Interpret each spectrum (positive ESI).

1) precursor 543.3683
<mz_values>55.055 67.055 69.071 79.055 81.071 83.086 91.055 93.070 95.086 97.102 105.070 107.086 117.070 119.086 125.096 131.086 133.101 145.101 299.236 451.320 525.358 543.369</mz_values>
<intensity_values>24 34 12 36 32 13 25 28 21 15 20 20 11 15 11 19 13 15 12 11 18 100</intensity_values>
<ion>"C4H7+" "C5H7+" "C5H9+" "C6H7+" "C6H9+" "C6H11+" "C7H7+" "C7H9+" "C7H11+" "C7H13+" "C8H9+" "C8H11+" "C9H9+" "C9H11+" "C8H13O+" "C10H11+" "C10H13+" "C11H13+" "" "" "C33H49O5+ (loss of H2O)" "C33H51O6+ (precursor)"</ion>
Annotation?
Ion formula C33H51O6+; adduct and structure open. Estimated probability 0.98. CE 27.5.

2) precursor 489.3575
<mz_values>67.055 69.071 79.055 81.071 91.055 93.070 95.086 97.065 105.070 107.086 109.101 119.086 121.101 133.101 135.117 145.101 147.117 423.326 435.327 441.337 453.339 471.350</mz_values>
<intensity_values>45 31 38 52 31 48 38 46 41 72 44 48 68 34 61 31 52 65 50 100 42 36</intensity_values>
<ion>"C5H7+" "C5H9+" "C6H7+" "C6H9+" "C7H7+" "C7H9+" "C7H11+" "C6H9O+" "C8H9+" "C8H11+" "C8H13+" "C9H11+" "C9H13+" "C10H13+" "C10H15+" "C11H13+" "C11H15+" "C29H43O2+ (loss of CH6O3)" "C30H43O2+ (loss of 3 H2O)" "C29H45O3+ (loss of CH4O2)" "" ""</ion>
Best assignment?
Ion formula C30H49O5+; adduct and structure open. Estimated probability 1.00. CE 27.5.

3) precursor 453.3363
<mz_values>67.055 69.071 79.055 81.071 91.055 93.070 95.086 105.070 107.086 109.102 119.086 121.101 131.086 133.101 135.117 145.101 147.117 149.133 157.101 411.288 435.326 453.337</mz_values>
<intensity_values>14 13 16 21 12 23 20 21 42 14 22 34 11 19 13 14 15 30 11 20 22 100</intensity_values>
<ion>"C5H7+" "C5H9+" "C6H7+" "C6H9+" "C7H7+" "C7H9+" "C7H11+" "C8H9+" "C8H11+" "C8H13+" "C9H11+" "C9H13+" "C10H11+" "C10H13+" "C10H15+" "C11H13+" "C11H15+" "C11H17+" "C12H13+" "" "C30H43O2+ (loss of H2O)" "C30H45O3+ (precursor)"</ion>
Which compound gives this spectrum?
Ion formula C30H45O3+; adduct and structure open. Estimated probability 1.00. CE 27.5.

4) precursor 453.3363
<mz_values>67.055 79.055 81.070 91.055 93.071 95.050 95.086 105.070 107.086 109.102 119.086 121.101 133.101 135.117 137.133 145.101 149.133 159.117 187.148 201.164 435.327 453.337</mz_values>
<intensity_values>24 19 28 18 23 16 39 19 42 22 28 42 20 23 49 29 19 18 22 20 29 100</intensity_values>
<ion>"C5H7+" "C6H7+" "C6H9+" "C7H7+" "C7H9+" "C6H7O+" "C7H11+" "C8H9+" "C8H11+" "C8H13+" "C9H11+" "C9H13+" "C10H13+" "C10H15+" "C10H17+" "C11H13+" "C11H17+" "C12H15+" "C14H19+" "C15H21+" "C30H43O2+ (loss of H2O)" "C30H45O3+ (precursor)"</ion>
Identity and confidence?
Ion formula C30H45O3+; adduct and structure open. Estimated probability 1.00. CE 27.5.

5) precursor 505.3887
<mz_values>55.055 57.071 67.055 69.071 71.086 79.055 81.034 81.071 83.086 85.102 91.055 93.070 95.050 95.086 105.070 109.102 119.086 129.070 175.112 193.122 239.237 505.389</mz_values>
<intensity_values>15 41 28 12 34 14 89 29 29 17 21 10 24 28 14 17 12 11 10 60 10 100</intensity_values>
<ion>"C4H7+" "C4H9+" "C5H7+" "C5H9+" "C5H11+" "C6H7+" "C5H5O+" "C6H9+" "C6H11+" "C6H13+" "C7H7+" "C7H9+" "C6H7O+" "C7H11+" "C8H9+" "C8H13+" "C9H11+" "C10H9+" "C12H15O+" "C12H17O2+" "C16H31O+" "C31H53O5+ (precursor)"</ion>
Annotation?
Ion formula C31H53O5+; adduct and structure open. Estimated probability 0.97. CE 27.5.

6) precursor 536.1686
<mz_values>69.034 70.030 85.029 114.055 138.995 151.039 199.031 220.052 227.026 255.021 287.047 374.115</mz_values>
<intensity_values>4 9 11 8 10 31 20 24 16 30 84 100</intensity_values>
<ion>"C4H5O+" "C3H4NO+" "C4H5O2+" "C5H8NO2+" "C7H4ClO+" "C8H7O3+" "C13H8Cl+" "C12H11ClNO+" "C14H8ClO+" "C15H8ClO2+" "C16H12ClO3+" "C20H21ClNO4+"</ion>
What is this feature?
Likely formula C26H30ClNO9 ([M+H]+, ion C26H31ClNO9+). Estimated probability 0.98. CE 27.5.
Ranked candidates for C26H30ClNO9 [M+H]+: 0.19 COc1ccc(C(=CC(=O)N2CCOCC2)c2ccc(Cl)cc2)cc1OC1OC(CO)C(O)C(O)C1O; 0.11 COc1cc(C(=CC(=O)N2CCOCC2)c2ccc(Cl)cc2)ccc1OC1OC(CO)C(O)C(O)C1O (in silico); 0.70 none of these

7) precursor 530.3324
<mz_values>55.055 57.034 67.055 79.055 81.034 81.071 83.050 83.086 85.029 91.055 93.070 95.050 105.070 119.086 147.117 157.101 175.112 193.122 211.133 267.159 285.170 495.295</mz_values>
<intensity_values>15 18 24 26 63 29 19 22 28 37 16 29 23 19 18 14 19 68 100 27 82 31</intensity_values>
<ion>"C4H7+" "C3H5O+" "C5H7+" "C6H7+" "C5H5O+" "C6H9+" "C5H7O+" "C6H11+" "C4H5O2+" "C7H7+" "C7H9+" "C6H7O+" "C8H9+" "C9H11+" "C11H15+" "C12H13+" "C12H15O+" "C12H17O2+" "C12H19O3+" "C15H23O4+" "C15H25O5+" "C27H43O8+ (loss of H2O + NH3)"</ion>
Identity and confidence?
Likely formula C27H44O9 ([M+NH4]+, ion C27H48NO9+). Estimated probability 0.97. CE 27.5.

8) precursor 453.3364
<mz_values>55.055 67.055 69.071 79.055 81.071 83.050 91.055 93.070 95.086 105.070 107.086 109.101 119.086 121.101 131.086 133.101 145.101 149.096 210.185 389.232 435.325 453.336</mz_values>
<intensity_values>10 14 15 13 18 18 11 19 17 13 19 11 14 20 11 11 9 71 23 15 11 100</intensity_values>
<ion>"C4H7+" "C5H7+" "C5H9+" "C6H7+" "C6H9+" "C5H7O+" "C7H7+" "C7H9+" "C7H11+" "C8H9+" "C8H11+" "C8H13+" "C9H11+" "C9H13+" "C10H11+" "C10H13+" "C11H13+" "C10H13O+" "" "" "" "C30H45O3+ (precursor)"</ion>
What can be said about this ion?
Ion formula C30H45O3+; adduct and structure open. Estimated probability 1.00. CE 27.5.
Ranked candidates for C30H46O4 [M+H-H2O]+: 0.14 enoxolone, CC1(C(=O)O)CCC2(C)CCC3(C)C(=CC(=O)C4C5(C)CCC(O)C(C)(C)C5CCC43C)C2C1; 0.86 none of these

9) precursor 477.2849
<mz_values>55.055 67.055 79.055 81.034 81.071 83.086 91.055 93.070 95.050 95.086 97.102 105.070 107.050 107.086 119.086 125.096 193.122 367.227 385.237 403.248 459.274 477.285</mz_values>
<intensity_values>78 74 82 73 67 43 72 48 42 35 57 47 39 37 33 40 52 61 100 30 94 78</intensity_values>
<ion>"C4H7+" "C5H7+" "C6H7+" "C5H5O+" "C6H9+" "C6H11+" "C7H7+" "C7H9+" "C6H7O+" "C7H11+" "C7H13+" "C8H9+" "C7H7O+" "C8H11+" "C9H11+" "C8H13O+" "C12H17O2+" "C24H31O3+" "C24H33O4+ (loss of C3H8O3)" "C24H35O5+ (loss of C3H6O2)" "C27H39O6+ (loss of H2O)" "C27H41O7+ (precursor)"</ion>
Annotation?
Ion formula C27H41O7+; adduct and structure open. Estimated probability 0.95. CE 27.5.

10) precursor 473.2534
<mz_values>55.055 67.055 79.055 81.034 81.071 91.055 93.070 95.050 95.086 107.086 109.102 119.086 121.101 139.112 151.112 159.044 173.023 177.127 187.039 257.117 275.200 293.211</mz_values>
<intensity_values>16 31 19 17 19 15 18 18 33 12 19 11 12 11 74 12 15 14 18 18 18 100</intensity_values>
<ion>"C4H7+" "C5H7+" "C6H7+" "C5H5O+" "C6H9+" "C7H7+" "C7H9+" "C6H7O+" "C7H11+" "C8H11+" "C8H13+" "C9H11+" "C9H13+" "C9H15O+" "C10H15O+" "C10H7O2+" "" "C12H17O+" "C11H7O3+" "C16H17O3+" "" "C18H29O3+"</ion>
Annotation?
Ion formula C27H37O7+; adduct and structure open. Estimated probability 0.97. CE 27.5.

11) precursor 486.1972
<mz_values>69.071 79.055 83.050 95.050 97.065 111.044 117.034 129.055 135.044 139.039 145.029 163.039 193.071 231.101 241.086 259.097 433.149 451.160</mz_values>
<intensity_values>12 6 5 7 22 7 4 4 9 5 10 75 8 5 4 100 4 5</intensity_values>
<ion>"C5H9+" "C6H7+" "C5H7O+" "C6H7O+" "C6H9O+" "C6H7O2+" "C8H5O+" "C6H9O3+" "C8H7O2+" "C7H7O3+" "C9H5O2+" "C9H7O3+" "C7H13O6+" "" "C15H13O3+" "C15H15O4+" "C22H25O9+ (loss of 2 H2O + NH3)" "C22H27O10+ (loss of H2O + NH3)"</ion>
What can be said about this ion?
Likely formula C22H28O11 ([M+NH4]+, ion C22H32NO11+). Class: Organooxygen compounds. Estimated probability 0.97. CE 27.5.

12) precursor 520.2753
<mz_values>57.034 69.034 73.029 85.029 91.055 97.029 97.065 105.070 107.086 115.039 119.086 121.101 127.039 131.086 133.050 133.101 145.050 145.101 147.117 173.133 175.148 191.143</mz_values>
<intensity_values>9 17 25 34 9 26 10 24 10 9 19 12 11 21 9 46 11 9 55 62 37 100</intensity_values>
<ion>"C3H5O+" "C4H5O+" "C3H5O2+" "C4H5O2+" "C7H7+" "C5H5O2+" "C6H9O+" "C8H9+" "C8H11+" "C5H7O3+" "C9H11+" "C9H13+" "C6H7O3+" "C10H11+" "C5H9O4+" "C10H13+" "C6H9O4+" "C11H13+" "C11H15+" "C13H17+" "C13H19+" "C13H19O+"</ion>
Identity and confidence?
Likely formula C24H38O11 ([M+NH4]+, ion C24H42NO11+). Estimated probability 0.99. CE 27.5.
Ranked candidates for C24H38O11 [M+NH4]+: 0.11 CC(=O)C=CC1=C(C)C(OC2OC(COC3OCC(O)C(O)C3O)C(O)C(O)C2O)CCC1(C)C; 0.04 CC(=O)C=CC1=C(C)CC(OC2OC(COC3OCC(O)C(O)C3O)C(O)C(O)C2O)CC1(C)C (in silico); 0.03 CC(=O)C=CC1=C(C)C(OC2OC(COC3OC(CO)C(O)C3O)C(O)C(O)C2O)CCC1(C)C; 0.82 none of these

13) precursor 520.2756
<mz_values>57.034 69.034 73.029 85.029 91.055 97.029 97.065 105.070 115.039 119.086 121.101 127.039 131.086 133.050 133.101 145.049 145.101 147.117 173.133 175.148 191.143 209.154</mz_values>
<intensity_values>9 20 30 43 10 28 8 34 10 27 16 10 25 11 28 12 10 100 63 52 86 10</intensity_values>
<ion>"C3H5O+" "C4H5O+" "C3H5O2+" "C4H5O2+" "C7H7+" "C5H5O2+" "C6H9O+" "C8H9+" "C5H7O3+" "C9H11+" "C9H13+" "C6H7O3+" "C10H11+" "C5H9O4+" "C10H13+" "C6H9O4+" "C11H13+" "C11H15+" "C13H17+" "C13H19+" "C13H19O+" "C13H21O2+"</ion>
Best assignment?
Likely formula C24H38O11 ([M+NH4]+, ion C24H42NO11+). Estimated probability 0.99. CE 27.5.
Ranked candidates for C24H38O11 [M+NH4]+: 0.11 CC(=O)C=CC1=C(C)C(OC2OC(COC3OCC(O)C(O)C3O)C(O)C(O)C2O)CCC1(C)C; 0.04 CC(=O)C=CC1=C(C)CC(OC2OC(COC3OCC(O)C(O)C3O)C(O)C(O)C2O)CC1(C)C (in silico); 0.03 CC(=O)C=CC1=C(C)C(OC2OC(COC3OC(CO)C(O)C3O)C(O)C(O)C2O)CCC1(C)C; 0.82 none of these

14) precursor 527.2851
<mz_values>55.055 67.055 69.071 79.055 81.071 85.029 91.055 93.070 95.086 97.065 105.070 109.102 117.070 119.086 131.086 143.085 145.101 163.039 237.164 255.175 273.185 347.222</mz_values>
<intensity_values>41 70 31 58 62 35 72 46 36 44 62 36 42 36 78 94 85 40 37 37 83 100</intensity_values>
<ion>"C4H7+" "C5H7+" "C5H9+" "C6H7+" "C6H9+" "C4H5O2+" "C7H7+" "C7H9+" "C7H11+" "C6H9O+" "C8H9+" "C8H13+" "C9H9+" "C9H11+" "C10H11+" "C11H11+" "C11H13+" "C9H7O3+" "C18H21+" "C18H23O+" "C18H25O2+" "C21H31O4+"</ion>
Identity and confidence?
Ion formula C27H43O10+; adduct and structure open. Estimated probability 0.96. CE 27.5.

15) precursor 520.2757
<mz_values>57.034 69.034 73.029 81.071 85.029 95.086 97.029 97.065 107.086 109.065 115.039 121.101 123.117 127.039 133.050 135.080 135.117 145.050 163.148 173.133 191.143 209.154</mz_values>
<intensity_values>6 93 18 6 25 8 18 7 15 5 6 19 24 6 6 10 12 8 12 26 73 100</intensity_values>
<ion>"C3H5O+" "C4H5O+" "C3H5O2+" "C6H9+" "C4H5O2+" "C7H11+" "C5H5O2+" "C6H9O+" "C8H11+" "C7H9O+" "C5H7O3+" "C9H13+" "C9H15+" "C6H7O3+" "C5H9O4+" "C9H11O+" "C10H15+" "C6H9O4+" "C12H19+" "C13H17+" "C13H19O+" "C13H21O2+"</ion>
Annotation?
Likely formula C24H38O11 ([M+NH4]+, ion C24H42NO11+). Estimated probability 0.98. CE 27.5.
Ranked candidates for C24H38O11 [M+NH4]+: 0.09 CC1=C(C=CC(C)OC2OC(COC3OCC(O)C(O)C3O)C(O)C(O)C2O)C(C)(C)CC(=O)C1; 0.03 CC(=O)C=CC1=C(C)CC(OC2OC(COC3OCC(O)(CO)C3O)C(O)C(O)C2O)CC1(C)C; 0.88 none of these

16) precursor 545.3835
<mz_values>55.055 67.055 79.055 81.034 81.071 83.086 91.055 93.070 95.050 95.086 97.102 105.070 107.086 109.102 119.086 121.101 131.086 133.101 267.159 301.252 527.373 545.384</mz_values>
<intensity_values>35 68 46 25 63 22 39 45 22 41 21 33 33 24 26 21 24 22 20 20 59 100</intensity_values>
<ion>"C4H7+" "C5H7+" "C6H7+" "C5H5O+" "C6H9+" "C6H11+" "C7H7+" "C7H9+" "C6H7O+" "C7H11+" "C7H13+" "C8H9+" "C8H11+" "C8H13+" "C9H11+" "C9H13+" "C10H11+" "C10H13+" "C15H23O4+" "" "C33H51O5+ (loss of H2O)" "C33H53O6+ (precursor)"</ion>
What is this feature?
Ion formula C33H53O6+; adduct and structure open. Estimated probability 0.94. CE 27.5.

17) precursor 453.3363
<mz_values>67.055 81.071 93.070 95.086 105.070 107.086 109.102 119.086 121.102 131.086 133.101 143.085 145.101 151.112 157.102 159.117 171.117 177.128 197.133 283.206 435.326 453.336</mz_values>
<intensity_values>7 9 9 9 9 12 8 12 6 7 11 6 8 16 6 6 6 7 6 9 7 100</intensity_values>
<ion>"C5H7+" "C6H9+" "C7H9+" "C7H11+" "C8H9+" "C8H11+" "C8H13+" "C9H11+" "C9H13+" "C10H11+" "C10H13+" "C11H11+" "C11H13+" "C10H15O+" "C12H13+" "C12H15+" "C13H15+" "C12H17O+" "C15H17+" "C20H27O+" "C30H43O2+ (loss of H2O)" "C30H45O3+ (precursor)"</ion>
What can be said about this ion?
Ion formula C30H45O3+; adduct and structure open. Estimated probability 1.00. CE 27.5.

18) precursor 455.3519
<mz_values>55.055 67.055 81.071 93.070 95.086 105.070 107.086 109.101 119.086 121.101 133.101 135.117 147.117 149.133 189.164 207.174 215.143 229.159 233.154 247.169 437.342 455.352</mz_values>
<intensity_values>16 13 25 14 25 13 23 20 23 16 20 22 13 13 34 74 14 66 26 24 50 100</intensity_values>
<ion>"C4H7+" "C5H7+" "C6H9+" "C7H9+" "C7H11+" "C8H9+" "C8H11+" "C8H13+" "C9H11+" "C9H13+" "C10H13+" "C10H15+" "C11H15+" "C11H17+" "C14H21+" "C14H23O+" "C15H19O+" "C16H21O+" "C15H21O2+" "C16H23O2+" "C30H45O2+ (loss of H2O)" "C30H47O3+ (precursor)"</ion>
Identity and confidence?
Ion formula C30H47O3+; adduct and structure open. Class: Prenol lipids. Estimated probability 1.00. CE 27.5.

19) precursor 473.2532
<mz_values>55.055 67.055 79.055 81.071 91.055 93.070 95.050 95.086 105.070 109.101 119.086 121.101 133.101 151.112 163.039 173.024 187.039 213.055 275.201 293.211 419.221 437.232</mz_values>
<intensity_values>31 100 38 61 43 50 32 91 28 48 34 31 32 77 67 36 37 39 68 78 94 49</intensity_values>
<ion>"C4H7+" "C5H7+" "C6H7+" "C6H9+" "C7H7+" "C7H9+" "C6H7O+" "C7H11+" "C8H9+" "C8H13+" "C9H11+" "C9H13+" "C10H13+" "C10H15O+" "C9H7O3+" "" "C11H7O3+" "C13H9O3+" "C18H27O2+" "" "" "C27H33O5+ (loss of 2 H2O)"</ion>
Annotation?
Ion formula C27H37O7+; adduct and structure open. Estimated probability 0.97. CE 27.5.

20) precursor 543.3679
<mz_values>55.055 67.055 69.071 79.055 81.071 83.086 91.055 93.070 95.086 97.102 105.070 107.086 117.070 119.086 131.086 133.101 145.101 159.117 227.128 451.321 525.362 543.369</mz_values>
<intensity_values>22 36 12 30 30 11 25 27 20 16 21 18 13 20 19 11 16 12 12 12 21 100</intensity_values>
<ion>"C4H7+" "C5H7+" "C5H9+" "C6H7+" "C6H9+" "C6H11+" "C7H7+" "C7H9+" "C7H11+" "C7H13+" "C8H9+" "C8H11+" "C9H9+" "C9H11+" "C10H11+" "C10H13+" "C11H13+" "C12H15+" "C12H19O4+" "C30H43O3+ (loss of C3H8O3)" "" "C33H51O6+ (precursor)"</ion>
Annotation?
Ion formula C33H51O6+; adduct and structure open. Estimated probability 0.98. CE 27.5.

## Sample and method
Study organism: Hydrangea macrophylla
MS platform: Q Exactive
Study: Reference metabolome of Hydrangea macrophylla, several tissues, redundant spectra removed
